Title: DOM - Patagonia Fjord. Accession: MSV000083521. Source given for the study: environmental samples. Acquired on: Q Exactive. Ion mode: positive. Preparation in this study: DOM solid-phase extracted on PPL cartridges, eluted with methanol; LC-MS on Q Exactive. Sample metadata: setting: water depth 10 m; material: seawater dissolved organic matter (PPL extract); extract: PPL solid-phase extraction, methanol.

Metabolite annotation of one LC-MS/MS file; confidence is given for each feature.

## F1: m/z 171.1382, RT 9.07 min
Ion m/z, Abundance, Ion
171.1380, 999, precursor
156.0937, 83, 
153.0910, 59, 
143.0857, 93, 
139.0755, 43, 
125.0962, 57, 
113.0420, 82, 
111.0805, 218, C7H11O+ (loss of C3H8O)
111.0440, 44, 
109.1014, 67, C8H13+ (loss of C2H6O2)
107.0858, 51, C8H11+ (loss of C2H8O2)
97.0649, 59, C6H9O+ (loss of C4H10O)
95.0492, 52, 
93.0700, 87, C7H9+ (loss of C3H10O2)
89.0710, 46, 
88.9527, 78, 
83.0857, 78, C6H11+ (loss of C4H8O2)
79.0545, 55, C6H7+ (loss of C4H12O2)
Identity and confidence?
The ion is C10H19O2+. May be an in-source fragment. Estimated probability 1.00.

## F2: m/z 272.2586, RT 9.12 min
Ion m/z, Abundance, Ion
272.2592, 999, precursor
255.1952, 14, 
254.2480, 155, C16H32NO+ (loss of H2O)
237.1850, 18, 
219.1750, 8, 
210.1853, 12, C13H24NO+ (loss of C3H10O)
195.1379, 13, 
181.0858, 16, 
141.0910, 13, C8H13O2+ (loss of C8H21N)
135.1169, 8, C10H15+ (loss of C6H19NO2)
121.1011, 8, 
109.1013, 14, C8H13+ (loss of C8H21NO2)
104.0706, 196, C4H10NO2+ (loss of C12H24)
100.0757, 22, C5H10NO+ (loss of C11H24O)
95.0855, 15, C7H11+ (loss of C9H23NO2)
86.0601, 8, C4H8NO+ (loss of C12H26O)
85.1013, 15, C6H13+ (loss of C10H21NO2)
What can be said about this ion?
Likely formula C16H33NO2 ([M+H]+, ion C16H34NO2+). Estimated probability 0.75.

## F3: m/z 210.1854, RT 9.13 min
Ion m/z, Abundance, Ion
210.1853, 999, precursor
198.0802, 58, 
192.1743, 30, C13H22N+ (loss of H2O)
178.0991, 29, 
167.0927, 25, 
163.1482, 38, C12H19+ (loss of CH5NO)
133.1011, 32, 
121.1012, 32, 
119.0854, 25, 
111.0804, 22, C7H11O+ (loss of C6H13N)
109.1012, 66, C8H13+ (loss of C5H11NO)
107.0856, 37, C8H11+ (loss of C5H13NO)
97.1013, 30, C7H13+ (loss of C6H11NO)
95.0856, 154, C7H11+ (loss of C6H13NO)
93.0699, 43, C7H9+ (loss of C6H15NO)
83.0857, 59, C6H11+ (loss of C7H13NO)
81.0701, 126, C6H9+ (loss of C7H15NO)
79.0544, 21, C6H7+ (loss of C7H17NO)
Best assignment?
The ion is C13H24NO+. Estimated probability 1.00.

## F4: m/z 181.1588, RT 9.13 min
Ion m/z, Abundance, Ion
181.1588, 447, precursor
163.1482, 433, C12H19+ (loss of H2O)
163.1119, 238, 
145.1012, 128, 
137.0960, 150, C9H13O+ (loss of C3H8)
135.1169, 260, C10H15+ (loss of C2H6O)
135.0805, 185, 
123.0805, 999, 
121.1012, 782, 
121.0649, 222, 
111.0804, 187, C7H11O+ (loss of C5H10)
107.0856, 527, C8H11+ (loss of C4H10O)
97.0649, 168, C6H9O+ (loss of C6H12)
95.0856, 302, C7H11+ (loss of C5H10O)
93.0699, 355, C7H9+ (loss of C5H12O)
83.0857, 299, C6H11+ (loss of C6H10O)
81.0701, 302, C6H9+ (loss of C6H12O)
79.0545, 159, C6H7+ (loss of C6H14O)
What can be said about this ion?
The ion is C12H21O+. Estimated probability 1.00.

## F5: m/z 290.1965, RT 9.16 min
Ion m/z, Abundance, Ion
241.1434, 418, 
227.1278, 999, C12H19O4+ (loss of C2H9NO)
209.1171, 269, C12H17O3+ (loss of C2H11NO2)
191.1066, 529, C12H15O2+ (loss of C2H13NO3)
181.1222, 421, C11H17O2+ (loss of C3H11NO3)
173.0961, 73, C12H13O+ (loss of C2H15NO4)
163.1117, 312, C11H15O+ (loss of C3H13NO4)
153.1273, 188, C10H17O+ (loss of C4H11NO4)
147.1168, 41, C11H15+ (loss of C3H13NO5)
145.1011, 56, C11H13+ (loss of C3H15NO5)
135.1167, 73, C10H15+ (loss of C4H13NO5)
121.1011, 45, 
111.0804, 48, C7H11O+ (loss of C7H17NO4)
111.0440, 229, C6H7O2+ (loss of C8H21NO3)
109.1012, 84, C8H13+ (loss of C6H15NO5)
Annotation?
Level 3: related to the [M+NH4]+ ion of 4-Oxododecanedioic acid, O=C(O)CCCCCCCC(=O)CCC(=O)O, with +C2H4 (+28.0313 Da). (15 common, 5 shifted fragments) So [M+NH4]+ of C14H24O5. Treat the relationship as a lead only.

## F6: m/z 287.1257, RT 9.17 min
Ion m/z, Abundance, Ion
287.1260, 999, precursor
269.1539, 40, 
237.1851, 61, 
201.1636, 40, 
159.1169, 43, C12H15+ (loss of C3H5NaO4)
157.1013, 38, C12H13+ (loss of C3H7NaO4)
145.1013, 45, C11H13+ (loss of C4H7NaO4)
133.1011, 37, 
123.0803, 39, 
121.1012, 48, 
119.0855, 56, C9H11+ (loss of C6H9NaO4)
109.1011, 49, C8H13+ (loss of C7H7NaO4)
109.0649, 40, C7H9O+ (loss of C8H11NaO3)
107.0855, 50, C8H11+ (loss of C7H9NaO4)
95.0856, 78, C7H11+ (loss of C8H9NaO4)
93.0699, 41, C7H9+ (loss of C8H11NaO4)
85.0649, 55, C5H9O+
81.0701, 58, C6H9+
What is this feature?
Likely formula C15H20O4 ([M+Na]+, ion C15H20NaO4+). Estimated probability 0.98.

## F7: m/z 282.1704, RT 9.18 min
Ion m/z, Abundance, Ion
265.1435, 728, C15H21O4+ (loss of NH3)
247.1330, 613, C15H19O3+ (loss of H2O + NH3)
229.1223, 110, C15H17O2+ (loss of 2 H2O + NH3)
205.1224, 211, C13H17O2+ (loss of C2H7NO2)
192.1100, 119, 
187.1118, 212, C13H15O+ (loss of C2H9NO3)
183.1016, 511, C10H15O3+ (loss of C5H9NO)
165.0911, 186, C10H13O2+ (loss of C5H11NO2)
149.0960, 98, 
147.0805, 122, C10H11O+ (loss of C5H13NO3)
137.0960, 97, C9H13O+ (loss of C6H11NO3)
135.0804, 999, 
109.0649, 86, C7H9O+ (loss of C8H15NO3)
107.0856, 73, C8H11+ (loss of C7H13NO4)
101.0598, 110, C5H9O2+ (loss of C10H15NO2)
99.0441, 281, C5H7O2+ (loss of C10H17NO2)
95.0492, 73, C6H7O+ (loss of C9H17NO3)
93.0699, 77, C7H9+ (loss of C8H15NO4)
What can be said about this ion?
Likely formula C15H20O4 ([M+NH4]+, ion C15H24NO4+). Estimated probability 0.99.

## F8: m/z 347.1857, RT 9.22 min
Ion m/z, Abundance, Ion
347.1841, 150, precursor
183.1016, 999, C10H15O3+ (loss of C10H12O2)
165.0911, 435, C10H13O2+ (loss of C10H14O3)
155.1067, 44, C9H15O2+ (loss of C11H12O3)
147.0805, 41, C10H11O+
137.0961, 93, C9H13O+
125.0598, 104, C7H9O2+
123.0804, 89, 
99.0441, 42, C5H7O2+
95.0856, 42, C7H11+
93.0700, 56, C7H9+
Which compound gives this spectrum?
The ion is C20H27O5+. Estimated probability 0.99.

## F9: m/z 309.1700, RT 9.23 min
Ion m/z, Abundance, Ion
309.1686, 999, precursor
291.1952, 453, 
165.0911, 466, C10H13O2+ (loss of C7H12O3)
163.1119, 406, C11H15O+ (loss of C6H10O4)
137.0961, 420, C9H13O+ (loss of C8H12O4)
133.1011, 430, 
127.0754, 619, C7H11O2+ (loss of C10H14O3)
123.0804, 900, 
121.1012, 631, 
119.0856, 424, C9H11+ (loss of C8H14O5)
111.0804, 585, C7H11O+ (loss of C10H14O4)
109.1012, 415, C8H13+
109.0648, 619, C7H9O+
107.0855, 556, C8H11+
99.0441, 416, C5H7O2+
97.0649, 501, C6H9O+
95.0855, 577, C7H11+
93.0699, 460, C7H9+
Best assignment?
The ion is C17H25O5+. Estimated probability 0.97.

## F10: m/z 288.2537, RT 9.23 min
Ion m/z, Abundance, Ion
288.2545, 216, precursor
227.2005, 396, C14H27O2+ (loss of C2H7NO)
106.0862, 852, C4H12NO2+ (loss of C12H22O)
88.0757, 999, C4H10NO+
85.1012, 65, C6H13+
Annotation?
Putatively Lauryl diethanolamide (C16H33NO3, [M+H]+): C(O)CN(CCO)C(=O)CCCCCCCCCCC The spectrum does not place double bonds or branches.

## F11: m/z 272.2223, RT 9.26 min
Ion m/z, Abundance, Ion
255.1954, 292, C15H27O3+ (loss of NH3)
237.1849, 999, C15H25O2+ (loss of H2O + NH3)
219.1744, 354, C15H23O+ (loss of 2 H2O + NH3)
201.1636, 78, C15H21+ (loss of H9NO3)
191.1793, 507, C14H23+ (loss of CH7NO3)
179.1429, 139, C12H19O+ (loss of C3H11NO2)
177.1637, 187, C13H21+ (loss of C2H9NO3)
177.1276, 74, C12H17O+ (loss of C3H13NO2)
175.1481, 79, C13H19+ (loss of C2H11NO3)
161.1325, 116, C12H17+ (loss of C3H13NO3)
151.1118, 87, 
137.0960, 78, C9H13O+ (loss of C6H17NO2)
135.1167, 109, C10H15+ (loss of C5H15NO3)
121.1011, 158, 
113.0596, 136, C6H9O2+ (loss of C9H21NO)
109.1012, 339, C8H13+ (loss of C7H17NO3)
107.0855, 181, C8H11+ (loss of C7H19NO3)
95.0855, 113, C7H11+ (loss of C8H19NO3)
Which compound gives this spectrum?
Likely formula C15H26O3 ([M+NH4]+, ion C15H30NO3+). Estimated probability 0.99.

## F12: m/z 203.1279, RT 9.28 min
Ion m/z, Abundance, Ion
203.1273, 256, precursor
157.1223, 67, C9H17O2+ (loss of CH2O2)
153.0910, 156, C9H13O2+ (loss of CH6O2)
135.0804, 207, 
125.0961, 999, 
107.0856, 299, C8H11+ (loss of C2H8O4)
97.1012, 808, C7H13+ (loss of C3H6O4)
93.0700, 77, C7H9+ (loss of C3H10O4)
83.0857, 211, C6H11+ (loss of C4H8O4)
81.0701, 66, C6H9+ (loss of C4H10O4)
79.0544, 82, C6H7+ (loss of C4H12O4)
Annotation?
The ion is C10H19O4+. May be an in-source fragment. Estimated probability 1.00.

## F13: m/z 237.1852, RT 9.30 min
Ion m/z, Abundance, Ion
237.1849, 999, precursor
219.1744, 667, C15H23O+ (loss of H2O)
201.1638, 369, C15H21+ (loss of 2 H2O)
179.1431, 440, C12H19O+ (loss of C3H6O)
177.1638, 436, C13H21+ (loss of C2H4O2)
177.1276, 490, C12H17O+ (loss of C3H8O)
175.1482, 278, C13H19+ (loss of C2H6O2)
163.1119, 265, C11H15O+ (loss of C4H10O)
161.1326, 585, C12H17+ (loss of C3H8O2)
159.1170, 461, C12H15+ (loss of C3H10O2)
151.1118, 380, C10H15O+ (loss of C5H10O)
137.0961, 564, C9H13O+ (loss of C6H12O)
123.0805, 283, 
121.1012, 590, 
119.0856, 316, C9H11+ (loss of C6H14O2)
109.1013, 575, C8H13+ (loss of C7H12O2)
107.0856, 500, C8H11+ (loss of C7H14O2)
95.0856, 421, C7H11+ (loss of C8H14O2)
What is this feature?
The ion is C15H25O2+. Estimated probability 1.00.

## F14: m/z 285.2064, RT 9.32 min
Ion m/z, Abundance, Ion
285.2064, 157, precursor
267.1960, 184, C16H27O3+ (loss of H2O)
249.1851, 133, C16H25O2+ (loss of 2 H2O)
239.2005, 141, C15H27O2+ (loss of CH2O2)
221.1902, 999, C15H25O+ (loss of CH2O2 + H2O)
203.1796, 509, C15H23+ (loss of CH6O4)
163.1482, 188, C12H19+ (loss of C4H10O4)
161.1326, 134, 
155.1067, 310, C9H15O2+ (loss of C7H14O2)
151.1119, 212, C10H15O+ (loss of C6H14O3)
147.1169, 188, C11H15+ (loss of C5H14O4)
137.0962, 229, C9H13O+ (loss of C7H16O3)
133.1011, 147, 
111.1169, 464, C8H15+ (loss of C8H14O4)
109.1013, 409, C8H13+ (loss of C8H16O4)
97.1012, 332, C7H13+ (loss of C9H16O4)
95.0856, 234, C7H11+ (loss of C9H18O4)
83.0857, 138, C6H11+
Identity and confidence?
The ion is C16H29O4+. Estimated probability 0.99.

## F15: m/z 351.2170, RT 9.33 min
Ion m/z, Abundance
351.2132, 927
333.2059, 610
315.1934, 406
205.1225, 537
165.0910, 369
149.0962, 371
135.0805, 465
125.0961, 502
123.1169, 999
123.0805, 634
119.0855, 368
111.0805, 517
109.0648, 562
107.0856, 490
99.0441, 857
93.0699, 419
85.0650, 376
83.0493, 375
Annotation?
Unassigned.

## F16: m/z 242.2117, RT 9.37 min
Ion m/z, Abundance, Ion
242.2115, 999, precursor
225.1850, 105, C14H25O2+ (loss of NH3)
210.1853, 290, C13H24NO+ (loss of CH4O)
193.1587, 49, C13H21O+ (loss of CH7NO)
192.1747, 39, C13H22N+ (loss of CH6O2)
175.1481, 137, C13H19+ (loss of CH9NO2)
147.1167, 49, C11H15+ (loss of C3H13NO2)
133.1011, 88, 
119.0855, 64, C9H11+ (loss of C5H17NO2)
111.0804, 36, C7H11O+ (loss of C7H17NO)
109.1012, 163, C8H13+ (loss of C6H15NO2)
107.0855, 47, C8H11+ (loss of C6H17NO2)
105.0699, 38, C8H9+ (loss of C6H19NO2)
97.1012, 49, C7H13+ (loss of C7H15NO2)
95.0855, 256, C7H11+ (loss of C7H17NO2)
93.0699, 90, C7H9+ (loss of C7H19NO2)
83.0857, 101, C6H11+ (loss of C8H17NO2)
81.0700, 147, C6H9+ (loss of C8H19NO2)
Which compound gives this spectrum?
The ion is C14H28NO2+. Estimated probability 1.00.

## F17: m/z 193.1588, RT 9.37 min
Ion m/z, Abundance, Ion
193.1587, 999, precursor
175.1482, 909, C13H19+ (loss of H2O)
149.1326, 192, C11H17+ (loss of C2H4O)
147.1169, 219, C11H15+ (loss of C2H6O)
135.1169, 136, C10H15+ (loss of C3H6O)
135.0804, 83, 
133.1012, 461, 
121.1012, 133, 
119.0856, 365, C9H11+ (loss of C4H10O)
109.1013, 284, C8H13+ (loss of C5H8O)
107.0856, 214, C8H11+ (loss of C5H10O)
105.0700, 201, C8H9+ (loss of C5H12O)
97.0649, 78, C6H9O+ (loss of C7H12)
95.0856, 456, C7H11+ (loss of C6H10O)
93.0700, 285, C7H9+ (loss of C6H12O)
91.0543, 163, C7H7+ (loss of C6H14O)
81.0701, 318, C6H9+ (loss of C7H12O)
79.0545, 98, C6H7+ (loss of C7H14O)
Which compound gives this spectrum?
Level 3: related to the [M+H]+ ion of b-Caryophyllene oxide, C=C1CCC2OC2(C)CCC2C1CC2(C)C, with -C2H4 (-28.0313 Da). 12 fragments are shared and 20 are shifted. Likely C13H20O, observed as [M+H]+. The link is tentative.

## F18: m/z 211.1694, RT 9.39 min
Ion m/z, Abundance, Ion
193.1586, 276, C13H21O+ (loss of H2O)
175.1481, 617, C13H19+ (loss of 2 H2O)
175.1118, 296, 
153.0911, 398, C9H13O2+ (loss of C4H10)
151.1118, 342, C10H15O+ (loss of C3H8O)
147.1169, 300, C11H15+ (loss of C2H8O2)
135.0804, 305, 
133.1012, 558, 
119.0856, 461, 
109.1012, 661, C8H13+ (loss of C5H10O2)
109.0648, 333, C7H9O+ (loss of C6H14O)
107.0856, 287, C8H11+ (loss of C5H12O2)
105.0699, 295, C8H9+ (loss of C5H14O2)
99.0441, 545, C5H7O2+ (loss of C8H16)
95.0856, 999, C7H11+ (loss of C6H12O2)
93.0700, 381, C7H9+ (loss of C6H14O2)
83.0857, 375, C6H11+ (loss of C7H12O2)
81.0701, 508, C6H9+ (loss of C7H14O2)
Which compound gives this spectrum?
Likely formula C13H22O2 ([M+H]+, ion C13H23O2+). Estimated probability 0.76.

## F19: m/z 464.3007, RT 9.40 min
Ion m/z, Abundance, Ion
446.2908, 497, C26H40NO5+ (loss of H2O)
428.2800, 718, C26H38NO4+ (loss of 2 H2O)
241.1952, 411, C18H25+
185.1325, 572, C14H17+
173.1326, 406, C13H17+
171.1169, 556, C13H15+
159.1169, 647, C12H15+
151.1118, 785, C10H15O+
147.1168, 533, C11H15+
145.1012, 414, C11H13+
135.1168, 999, C10H15+
133.1012, 525, 
121.1012, 869, 
119.0856, 390, C9H11+
109.1013, 957, C8H13+
107.0856, 638, C8H11+
106.0500, 572, C3H8NO3+
95.0856, 411, C7H11+
Identity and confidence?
The ion is C26H42NO6+. Estimated probability 1.00.

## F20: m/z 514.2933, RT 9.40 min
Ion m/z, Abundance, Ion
514.2943, 142, precursor
496.2824, 78, C26H43NO6P+ (loss of H2O)
184.0734, 999, C5H15NO4P+
124.9999, 98, C2H6O4P+
104.1070, 843, C5H14NO+
86.0965, 224, C5H12N+
Identity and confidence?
lysophosphatidylcholine; LPC 18:5; C26H44NO7P; [M+H]+.

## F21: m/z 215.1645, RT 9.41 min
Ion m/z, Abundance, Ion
201.1484, 999, C11H21O3+ (loss of CH2)
183.1379, 95, C11H19O2+ (loss of CH4O)
165.1273, 97, C11H17O+ (loss of CH6O2)
155.1430, 92, C10H19O+ (loss of C2H4O2)
147.1167, 506, C11H15+ (loss of CH8O3)
137.1324, 732, C10H17+ (loss of C2H6O3)
123.1168, 46, C9H15+ (loss of C3H8O3)
121.1011, 103, 
119.0855, 56, C9H11+ (loss of C3H12O3)
107.0855, 245, C8H11+ (loss of C4H12O3)
105.0699, 157, C8H9+ (loss of C4H14O3)
97.1012, 180, C7H13+ (loss of C5H10O3)
95.0855, 689, C7H11+ (loss of C5H12O3)
91.0542, 75, C7H7+ (loss of C5H16O3)
85.0649, 48, C5H9O+ (loss of C7H14O2)
83.0856, 293, C6H11+ (loss of C6H12O3)
81.0700, 669, C6H9+ (loss of C6H14O3)
79.0544, 80, C6H7+ (loss of C6H16O3)
Which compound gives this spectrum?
Likely formula C12H22O3 ([M+H]+, ion C12H23O3+). Estimated probability 1.00.

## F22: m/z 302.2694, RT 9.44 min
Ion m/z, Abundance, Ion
302.2691, 999, precursor
284.2585, 37, C17H34NO2+ (loss of H2O)
267.1956, 41, 
249.1855, 15, 
242.2479, 324, C15H32NO+ (loss of C2H4O2)
235.1694, 17, 
204.0502, 16, 
134.0811, 51, C5H12NO3+ (loss of C12H24)
133.1013, 13, 
125.0964, 13, 
116.0706, 33, C5H10NO2+ (loss of C12H26O)
115.0754, 14, C6H11O2+ (loss of C11H25NO)
113.0598, 13, C6H9O2+ (loss of C11H27NO)
109.1011, 22, C8H13+ (loss of C9H23NO3)
107.0856, 17, C8H11+ (loss of C9H25NO3)
95.0856, 19, C7H11+
88.0758, 320, C4H10NO+
Best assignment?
The ion is C17H36NO3+. Estimated probability 0.96.

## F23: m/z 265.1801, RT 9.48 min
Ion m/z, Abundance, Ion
265.1805, 999, precursor
247.1699, 142, C16H23O2+ (loss of H2O)
205.1223, 87, C13H17O2+ (loss of C3H8O)
187.1120, 65, C13H15O+ (loss of C3H10O2)
167.1067, 96, C10H15O2+ (loss of C6H10O)
159.1169, 76, C12H15+ (loss of C4H10O3)
149.0962, 54, 
145.1012, 78, C11H13+ (loss of C5H12O3)
135.0805, 57, 
123.0804, 56, 
121.1012, 81, 
119.0856, 64, C9H11+ (loss of C7H14O3)
109.0648, 71, C7H9O+ (loss of C9H16O2)
107.0856, 66, C8H11+ (loss of C8H14O3)
105.0700, 68, C8H9+ (loss of C8H16O3)
95.0856, 64, C7H11+ (loss of C9H14O3)
93.0700, 55, C7H9+ (loss of C9H16O3)
83.0493, 837, C5H7O+ (loss of C11H18O2)
What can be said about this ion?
The ion is C16H25O3+. Estimated probability 0.99.

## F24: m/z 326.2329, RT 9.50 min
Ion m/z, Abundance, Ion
309.2054, 226, C18H29O4+ (loss of NH3)
281.2112, 999, C17H29O3+ (loss of CH3NO)
277.1799, 129, C17H25O3+ (loss of CH7NO)
277.1437, 135, 
263.2006, 299, C17H27O2+ (loss of CH5NO2)
249.1850, 349, C16H25O2+ (loss of C2H7NO2)
231.1745, 124, C16H23O+ (loss of C2H9NO3)
225.1488, 115, C13H21O3+ (loss of C5H11NO)
193.1223, 201, C12H17O2+ (loss of C6H15NO2)
175.1119, 231, C12H15O+ (loss of C6H17NO3)
161.0963, 129, C11H13O+ (loss of C7H19NO3)
149.0963, 238, 
147.1169, 128, C11H15+ (loss of C7H17NO4)
133.1012, 172, 
129.0910, 150, C7H13O2+ (loss of C11H19NO2)
121.1012, 154, 
119.0856, 129, C9H11+
115.0390, 287, C5H7O3+
Best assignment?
Likely formula C18H28O4 ([M+NH4]+, ion C18H32NO4+). Estimated probability 0.80.

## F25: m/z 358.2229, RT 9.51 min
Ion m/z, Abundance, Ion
323.1853, 725, C18H27O5+ (loss of H2O + NH3)
305.1749, 162, C18H25O4+ (loss of 2 H2O + NH3)
291.1591, 592, C17H23O4+ (loss of CH9NO2)
277.1798, 565, C17H25O3+ (loss of CH7NO3)
273.1488, 88, C17H21O3+ (loss of CH11NO3)
267.1226, 111, 
263.1642, 999, C16H23O3+ (loss of C2H9NO3)
245.1537, 200, C16H21O2+ (loss of C2H11NO4)
235.1692, 109, C15H23O2+ (loss of C3H9NO4)
219.1745, 190, C15H23O+ (loss of C3H9NO5)
207.1015, 71, 
189.0909, 62, C12H13O2+ (loss of C6H19NO4)
183.1015, 131, C10H15O3+ (loss of C8H17NO3)
179.1066, 95, C11H15O2+ (loss of C7H17NO4)
145.1011, 63, C11H13+
123.0804, 61, 
97.0648, 85, C6H9O+
93.0699, 81, C7H9+
What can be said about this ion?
Likely formula C18H28O6 ([M+NH4]+, ion C18H32NO6+). Estimated probability 1.00.

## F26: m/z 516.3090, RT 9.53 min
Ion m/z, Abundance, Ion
516.3098, 152, precursor
498.2983, 72, C26H45NO6P+ (loss of H2O)
184.0733, 999, C5H15NO4P+
124.9998, 86, C2H6O4P+
104.1070, 819, C5H14NO+
86.0965, 204, C5H12N+
Which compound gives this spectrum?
[M+H]+ of LPC 18:4, C26H46NO7P (rule-based lipid annotation).

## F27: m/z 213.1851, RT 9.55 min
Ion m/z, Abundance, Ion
213.1849, 999, precursor
177.1637, 182, C13H21+ (loss of 2 H2O)
149.1325, 37, C11H17+ (loss of C2H8O2)
137.1324, 76, C10H17+ (loss of C3H8O2)
135.1168, 242, C10H15+ (loss of C3H10O2)
121.1012, 300, 
113.0961, 56, C7H13O+ (loss of C6H12O)
111.0804, 47, C7H11O+ (loss of C6H14O)
109.1012, 165, C8H13+ (loss of C5H12O2)
107.0855, 215, C8H11+ (loss of C5H14O2)
99.0804, 70, C6H11O+ (loss of C7H14O)
97.1012, 84, C7H13+ (loss of C6H12O2)
95.0855, 758, C7H11+ (loss of C6H14O2)
93.0699, 191, C7H9+ (loss of C6H16O2)
85.0649, 53, C5H9O+ (loss of C8H16O)
83.0856, 150, C6H11+ (loss of C7H14O2)
81.0700, 447, C6H9+ (loss of C7H16O2)
79.0544, 67, C6H7+ (loss of C7H18O2)
Which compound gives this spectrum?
Likely formula C13H24O2 ([M+H]+, ion C13H25O2+). Estimated probability 0.91.

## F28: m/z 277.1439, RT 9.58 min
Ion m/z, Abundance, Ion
277.1440, 551, precursor
259.1700, 317, 
259.1336, 266, C16H19O3+ (loss of H2O)
245.1172, 395, C15H17O3+ (loss of CH4O)
217.1225, 377, C14H17O2+ (loss of C2H4O2)
203.1067, 360, C13H15O2+ (loss of C3H6O2)
199.1118, 239, C14H15O+ (loss of C2H6O3)
175.1120, 264, C12H15O+ (loss of C4H6O3)
161.0961, 316, C11H13O+ (loss of C5H8O3)
159.1169, 245, C12H15+ (loss of C4H6O4)
157.1012, 258, C12H13+ (loss of C4H8O4)
149.0234, 999, C8H5O3+ (loss of C8H16O)
137.0597, 420, C8H9O2+ (loss of C8H12O2)
133.1012, 307, 
123.0804, 588, 
119.0856, 513, C9H11+ (loss of C7H10O4)
109.0649, 377, C7H9O+ (loss of C9H12O3)
107.0856, 255, C8H11+ (loss of C8H10O4)
Annotation?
The ion is C16H21O4+. Estimated probability 1.00.

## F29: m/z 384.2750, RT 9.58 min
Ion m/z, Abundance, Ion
348.2681, 692, 
335.2229, 813, 
317.2121, 784, C20H29O3+ (loss of CH9NO2)
299.2016, 779, C20H27O2+ (loss of CH11NO3)
251.1644, 938, C15H23O3+ (loss of C6H15NO2)
179.1067, 562, C11H15O2+
151.1119, 785, C10H15O+
149.0963, 460, 
125.0961, 548, 
123.0805, 999, 
121.1012, 557, 
119.0857, 461, C9H11+
111.0806, 492, C7H11O+
109.0648, 663, C7H9O+
107.0856, 588, C8H11+
99.0440, 478, C5H7O2+
95.0856, 504, C7H11+
93.0699, 567, C7H9+
Best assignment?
Likely formula C21H34O5 ([M+NH4]+, ion C21H38NO5+). Estimated probability 0.97.
